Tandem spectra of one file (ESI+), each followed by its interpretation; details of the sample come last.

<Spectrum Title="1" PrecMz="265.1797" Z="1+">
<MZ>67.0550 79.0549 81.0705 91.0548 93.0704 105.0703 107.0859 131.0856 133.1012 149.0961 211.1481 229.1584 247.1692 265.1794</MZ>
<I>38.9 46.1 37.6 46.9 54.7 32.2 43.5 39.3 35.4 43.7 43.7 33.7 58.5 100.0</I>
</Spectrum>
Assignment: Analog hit: FA 18:3;O2 | [M+H-H2O]+ | delta -28.0313 | -C2H4. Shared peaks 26, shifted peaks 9. Ion formula C16H25O3+. The formula is firmer than the structure. CE 27.5.

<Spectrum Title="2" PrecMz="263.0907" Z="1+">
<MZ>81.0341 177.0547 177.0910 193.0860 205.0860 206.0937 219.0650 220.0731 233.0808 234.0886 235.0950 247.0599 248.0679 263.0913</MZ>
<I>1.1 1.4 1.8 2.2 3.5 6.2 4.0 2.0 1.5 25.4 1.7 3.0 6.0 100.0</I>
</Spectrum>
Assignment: Peaks explained: 247.0599 C13H11O5+, 219.0650 C12H11O4+, 205.0860 C12H13O3+, 193.0860 C11H13O3+. Best ion formula, uncertain: C14H15O5+. CE 27.5.

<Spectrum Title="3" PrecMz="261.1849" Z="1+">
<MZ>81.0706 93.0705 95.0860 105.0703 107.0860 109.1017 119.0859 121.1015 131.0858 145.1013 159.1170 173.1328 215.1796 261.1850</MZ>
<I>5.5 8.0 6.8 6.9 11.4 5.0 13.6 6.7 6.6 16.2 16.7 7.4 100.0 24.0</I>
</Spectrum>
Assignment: The ion is C17H25O2+. CE 27.5.

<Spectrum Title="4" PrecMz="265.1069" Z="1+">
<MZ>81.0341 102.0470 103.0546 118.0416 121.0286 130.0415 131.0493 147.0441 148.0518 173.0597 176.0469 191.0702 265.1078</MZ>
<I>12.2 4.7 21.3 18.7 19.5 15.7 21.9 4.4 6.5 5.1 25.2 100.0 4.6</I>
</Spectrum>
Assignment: The ion is C14H17O5+. CE 27.5.

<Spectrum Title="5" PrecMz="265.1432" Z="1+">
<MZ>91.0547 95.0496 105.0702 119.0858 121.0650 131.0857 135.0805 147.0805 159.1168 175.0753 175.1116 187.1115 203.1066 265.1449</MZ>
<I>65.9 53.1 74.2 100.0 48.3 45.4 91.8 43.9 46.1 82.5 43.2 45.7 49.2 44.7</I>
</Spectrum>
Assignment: The ion is C15H21O4+. CE 27.5.

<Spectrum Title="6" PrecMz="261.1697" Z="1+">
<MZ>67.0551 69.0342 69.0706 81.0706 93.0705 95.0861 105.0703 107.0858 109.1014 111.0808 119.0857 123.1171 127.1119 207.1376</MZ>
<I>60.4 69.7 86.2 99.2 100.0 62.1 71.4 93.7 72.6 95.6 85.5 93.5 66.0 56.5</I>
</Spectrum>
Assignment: Fragments: 93.0705 C7H9+, 81.0706 C6H9+. Ion C13H25O5+, likely [M+H]+ of C13H24O5; structure open. CE 27.5.

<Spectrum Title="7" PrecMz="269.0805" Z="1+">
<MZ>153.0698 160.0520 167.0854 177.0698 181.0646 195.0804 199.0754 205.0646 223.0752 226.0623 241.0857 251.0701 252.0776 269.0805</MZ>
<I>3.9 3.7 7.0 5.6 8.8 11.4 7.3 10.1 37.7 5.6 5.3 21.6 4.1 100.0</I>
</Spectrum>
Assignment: Fragments: 251.0701 C16H11O3+, 223.0752 C15H11O2+, 205.0646 C15H9O+, 199.0754 C13H11O2+, 195.0804 C14H11O+, 181.0646 C13H9O+. Ion C16H13O4+, likely [M+H]+ of C16H12O4; structure open. CE 27.5.
Possible structures for C16H12O4 [M+H]+ (probability): 6-(3,4-dihydroxyphenyl)naphthalene-2,3-diol, Oc1ccc(-c2ccc3cc(O)c(O)cc3c2)cc1O, p=34%; Oc1cc2c(cc1O)=CC=c1cc(O)c(O)cc1=CC=2, p=17%; 6-(3,4-dihydroxyphenyl)naphthalene-1,2-diol, Oc1ccc(-c2ccc3c(O)c(O)ccc3c2)cc1O, p=5%; 6-(2,3-dihydroxyphenyl)naphthalene-1,2-diol, Oc1cccc(-c2ccc3c(O)c(O)ccc3c2)c1O, p=4%; something else, p=40%

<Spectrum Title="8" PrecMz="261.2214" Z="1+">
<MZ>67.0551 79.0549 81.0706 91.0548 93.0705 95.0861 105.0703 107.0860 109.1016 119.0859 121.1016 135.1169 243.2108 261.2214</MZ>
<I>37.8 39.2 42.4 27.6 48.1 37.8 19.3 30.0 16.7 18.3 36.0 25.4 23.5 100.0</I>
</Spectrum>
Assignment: The ion is C18H29O+. CE 27.5.

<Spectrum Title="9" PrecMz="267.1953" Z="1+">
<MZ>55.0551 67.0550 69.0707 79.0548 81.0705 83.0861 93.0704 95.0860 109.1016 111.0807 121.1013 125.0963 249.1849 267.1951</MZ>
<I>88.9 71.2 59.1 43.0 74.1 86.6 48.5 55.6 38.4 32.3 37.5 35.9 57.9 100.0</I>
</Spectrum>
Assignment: The ion is C16H27O3+. CE 27.5.

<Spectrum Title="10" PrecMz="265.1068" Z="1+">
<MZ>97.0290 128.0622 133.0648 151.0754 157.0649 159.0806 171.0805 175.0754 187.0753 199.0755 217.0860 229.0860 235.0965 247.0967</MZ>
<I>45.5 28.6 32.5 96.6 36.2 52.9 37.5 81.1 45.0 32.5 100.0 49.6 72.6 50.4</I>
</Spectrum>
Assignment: Peaks explained: 247.0967 C14H15O4+, 235.0965 C13H15O4+, 217.0860 C13H13O3+, 175.0754 C11H11O2+, 159.0806 C11H11O+, 151.0754 C9H11O2+. The ion is C14H17O5+. CE 27.5.

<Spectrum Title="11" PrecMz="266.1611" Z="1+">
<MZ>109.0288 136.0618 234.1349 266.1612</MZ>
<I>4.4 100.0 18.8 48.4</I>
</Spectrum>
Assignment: Peaks explained: 234.1349 C11H16N5O+, 136.0618 C5H6N5+, 109.0288 C6H5O2+. Ion C12H20N5O2+, likely [M+H]+ of C12H19N5O2; structure open. Class: Imidazopyrimidines. CE 27.5.

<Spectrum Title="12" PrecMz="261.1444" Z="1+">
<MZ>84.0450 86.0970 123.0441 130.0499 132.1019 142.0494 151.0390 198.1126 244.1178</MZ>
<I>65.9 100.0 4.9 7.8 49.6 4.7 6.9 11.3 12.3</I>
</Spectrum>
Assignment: [M+H]+, C11H20N2O5, CC(C)CC(N=C(O)CCC(N)C(=O)O)C(=O)O, gamma-Glutamylleucine [level 2] A positional isomer or stereoisomer could give the same spectrum. Belongs to Carboxylic acids and derivatives. CE 27.5.

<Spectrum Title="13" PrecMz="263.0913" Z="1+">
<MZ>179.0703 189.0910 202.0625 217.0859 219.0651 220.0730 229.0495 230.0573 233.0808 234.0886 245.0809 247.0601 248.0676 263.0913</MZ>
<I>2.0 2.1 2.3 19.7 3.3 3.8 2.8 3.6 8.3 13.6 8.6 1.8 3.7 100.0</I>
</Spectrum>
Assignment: Ion C14H15O5+, likely [M+H]+ of C14H14O5; structure open. CE 27.5.

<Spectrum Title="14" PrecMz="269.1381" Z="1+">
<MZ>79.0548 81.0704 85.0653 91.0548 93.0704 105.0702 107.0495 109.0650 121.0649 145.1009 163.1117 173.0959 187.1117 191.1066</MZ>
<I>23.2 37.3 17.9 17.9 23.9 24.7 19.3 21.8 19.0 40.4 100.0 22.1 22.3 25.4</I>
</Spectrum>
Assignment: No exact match. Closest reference: Dihydroartemisinin, CC1CCC2C(C)C(O)OC3OC4(C)CCC1C32OO4 ([M+H-H2O]+ 267.1591), shifted by +1.9793 (+O -CH2). (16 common, 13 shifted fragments) Ion formula C14H21O5+. The link is tentative. CE 27.5.

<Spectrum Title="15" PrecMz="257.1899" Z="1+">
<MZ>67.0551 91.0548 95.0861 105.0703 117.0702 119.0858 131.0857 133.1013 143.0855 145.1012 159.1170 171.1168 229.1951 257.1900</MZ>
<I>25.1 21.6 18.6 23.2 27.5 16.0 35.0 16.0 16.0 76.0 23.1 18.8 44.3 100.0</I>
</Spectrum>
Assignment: Peaks explained: 229.1951 C17H25+, 145.1012 C11H13+, 131.0857 C10H11+. The ion is C18H25O+. CE 27.5.

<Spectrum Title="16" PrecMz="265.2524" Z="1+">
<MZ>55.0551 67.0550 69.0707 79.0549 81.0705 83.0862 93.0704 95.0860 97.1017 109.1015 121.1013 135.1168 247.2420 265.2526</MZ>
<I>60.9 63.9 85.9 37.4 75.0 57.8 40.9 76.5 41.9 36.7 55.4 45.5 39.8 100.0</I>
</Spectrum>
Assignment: Ion C18H33O+, likely [M+H-H2O]+ of C18H34O2; structure open. Class: Fatty Acyls. CE 27.5.

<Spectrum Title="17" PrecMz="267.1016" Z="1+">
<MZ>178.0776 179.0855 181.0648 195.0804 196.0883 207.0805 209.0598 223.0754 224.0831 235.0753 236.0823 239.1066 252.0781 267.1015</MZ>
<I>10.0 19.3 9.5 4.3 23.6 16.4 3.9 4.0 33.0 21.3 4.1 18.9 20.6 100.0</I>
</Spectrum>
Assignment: Peaks explained: 239.1066 C16H15O2+, 235.0753 C16H11O2+, 207.0805 C15H11O+, 179.0855 C14H11+. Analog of 3,4,6-trimethoxyphenanthrene-2,7-diol (COc1cc2c(ccc3cc(O)c(OC)c(OC)c32)cc1O); mass difference -34.0055, -H2O2. (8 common, 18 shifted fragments) Ion C17H15O3+, neutral C17H14O3. The scaffold is a hypothesis. CE 27.5.

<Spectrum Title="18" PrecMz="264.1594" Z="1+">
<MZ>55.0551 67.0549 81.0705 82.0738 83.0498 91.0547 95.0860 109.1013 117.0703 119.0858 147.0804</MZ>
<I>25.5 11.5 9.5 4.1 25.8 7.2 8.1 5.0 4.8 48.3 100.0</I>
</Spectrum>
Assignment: Ion C15H22NO3+, likely [M+NH4]+ of C15H18O3; structure open. CE 27.5.

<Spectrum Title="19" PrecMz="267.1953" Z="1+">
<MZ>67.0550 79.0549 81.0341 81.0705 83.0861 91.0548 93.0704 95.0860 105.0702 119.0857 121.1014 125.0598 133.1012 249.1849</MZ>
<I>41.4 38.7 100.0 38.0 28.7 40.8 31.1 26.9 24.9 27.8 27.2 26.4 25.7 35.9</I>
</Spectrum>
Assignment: The ion is C16H27O3+. CE 27.5.

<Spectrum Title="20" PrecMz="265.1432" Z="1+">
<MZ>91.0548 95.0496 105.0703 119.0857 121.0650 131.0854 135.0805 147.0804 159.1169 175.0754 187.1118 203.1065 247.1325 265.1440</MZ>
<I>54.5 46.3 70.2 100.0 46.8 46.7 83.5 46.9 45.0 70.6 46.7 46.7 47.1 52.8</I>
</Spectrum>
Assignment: The ion is C15H21O4+. CE 27.5.

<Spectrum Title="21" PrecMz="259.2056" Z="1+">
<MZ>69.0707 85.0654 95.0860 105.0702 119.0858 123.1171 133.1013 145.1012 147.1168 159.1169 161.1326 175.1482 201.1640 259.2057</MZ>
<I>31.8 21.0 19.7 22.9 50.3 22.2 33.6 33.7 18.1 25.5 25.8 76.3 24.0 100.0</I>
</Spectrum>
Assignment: Fragments: 175.1482 C13H19+, 145.1012 C11H13+, 133.1013 C10H13+, 119.0858 C9H11+. The ion is C18H27O+. Class: Prenol lipids. CE 27.5.

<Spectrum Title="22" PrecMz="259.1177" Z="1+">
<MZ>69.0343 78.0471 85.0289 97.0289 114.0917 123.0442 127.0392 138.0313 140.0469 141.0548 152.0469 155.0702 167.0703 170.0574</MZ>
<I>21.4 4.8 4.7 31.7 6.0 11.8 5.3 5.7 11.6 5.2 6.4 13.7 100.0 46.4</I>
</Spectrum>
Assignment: Fragments: 167.0703 C9H11O3+, 155.0702 C8H11O3+, 127.0392 C6H7O3+, 123.0442 C7H7O2+, 97.0289 C5H5O2+, 69.0343 C4H5O+. Ion C12H19O6+, likely [M+H]+ of C12H18O6; structure open. CE 27.5.
Possible structures for C12H18O6 [M+H]+ (probability): 3-[4-(hydroxymethyl)-2,6-dimethoxyphenoxy]propane-1,2-diol, COc1cc(CO)cc(OC)c1OCC(O)CO, p=28%; [4-methoxy-3,5-bis(methoxymethoxy)phenyl]methanol, COCOc1cc(CO)cc(OCOC)c1OC, p=4%; COc1cc(CO)cc(OC)c1OC(CO)CO (in silico), p=3%; something else, p=65%

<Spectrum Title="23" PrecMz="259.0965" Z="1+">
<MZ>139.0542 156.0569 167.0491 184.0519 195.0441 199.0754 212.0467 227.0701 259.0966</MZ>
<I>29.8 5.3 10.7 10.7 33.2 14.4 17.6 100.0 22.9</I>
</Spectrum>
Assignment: The ion is C15H15O4+. CE 27.5.

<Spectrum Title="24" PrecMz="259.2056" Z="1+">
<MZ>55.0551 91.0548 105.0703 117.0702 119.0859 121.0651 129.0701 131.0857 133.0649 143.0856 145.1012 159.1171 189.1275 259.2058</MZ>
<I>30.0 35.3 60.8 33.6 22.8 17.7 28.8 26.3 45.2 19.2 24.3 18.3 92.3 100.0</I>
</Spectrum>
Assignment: The ion is C18H27O+. CE 27.5.
Possible structures for C18H28O2 [M+H-H2O]+ (probability): octadec-9-en-7,11-diyne-6,13-diol, CCCCCC(O)C#CC=CC#CC(O)CCCCC, p=13%; something else, p=87%

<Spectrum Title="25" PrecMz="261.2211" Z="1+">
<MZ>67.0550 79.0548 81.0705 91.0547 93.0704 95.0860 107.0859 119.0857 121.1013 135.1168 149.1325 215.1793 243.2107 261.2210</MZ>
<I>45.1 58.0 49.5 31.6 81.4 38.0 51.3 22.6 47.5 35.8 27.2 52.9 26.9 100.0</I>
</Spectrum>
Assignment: The ion is C18H29O+. CE 27.5.

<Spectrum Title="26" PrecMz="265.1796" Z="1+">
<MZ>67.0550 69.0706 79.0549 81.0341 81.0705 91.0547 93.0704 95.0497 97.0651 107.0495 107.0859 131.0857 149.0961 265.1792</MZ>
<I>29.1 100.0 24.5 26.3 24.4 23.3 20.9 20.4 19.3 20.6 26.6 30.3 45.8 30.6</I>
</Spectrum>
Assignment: Main product ions: 149.0961 C10H13O+, 131.0857 C10H11+, 69.0706 C5H9+, 67.0550 C5H7+. The ion is C16H25O3+. CE 27.5.

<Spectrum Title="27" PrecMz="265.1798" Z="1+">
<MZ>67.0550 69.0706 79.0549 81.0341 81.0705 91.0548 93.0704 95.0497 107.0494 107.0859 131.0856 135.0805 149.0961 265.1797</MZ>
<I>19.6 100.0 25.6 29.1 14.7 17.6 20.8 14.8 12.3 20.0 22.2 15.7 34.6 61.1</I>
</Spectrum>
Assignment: The ion is C16H25O3+. CE 27.5.

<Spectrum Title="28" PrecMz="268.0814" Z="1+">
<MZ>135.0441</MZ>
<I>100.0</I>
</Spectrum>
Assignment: The ion is C12H14NO6+. Class: Carboxylic acids and derivatives. CE 27.5.

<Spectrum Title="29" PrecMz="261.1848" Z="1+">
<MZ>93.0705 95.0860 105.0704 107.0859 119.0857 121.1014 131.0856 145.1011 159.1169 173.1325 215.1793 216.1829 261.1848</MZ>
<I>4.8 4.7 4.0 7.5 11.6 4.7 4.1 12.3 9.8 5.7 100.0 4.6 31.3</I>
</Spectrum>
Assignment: The ion is C17H25O2+. CE 27.5.

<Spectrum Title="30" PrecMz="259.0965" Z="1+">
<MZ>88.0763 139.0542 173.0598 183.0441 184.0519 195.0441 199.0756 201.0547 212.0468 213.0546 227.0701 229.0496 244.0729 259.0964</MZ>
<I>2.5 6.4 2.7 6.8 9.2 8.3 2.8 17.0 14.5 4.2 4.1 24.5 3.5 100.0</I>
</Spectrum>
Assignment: Main product ions: 229.0496 C13H9O4+, 213.0546 C13H9O3+, 201.0547 C12H9O3+, 195.0441 C13H7O2+, 183.0441 C12H7O2+, 139.0542 C11H7+. The ion is C15H15O4+. CE 27.5.

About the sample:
Species named by the depositors: Callistemon rigidus
Instrument: Q Exactive
Study: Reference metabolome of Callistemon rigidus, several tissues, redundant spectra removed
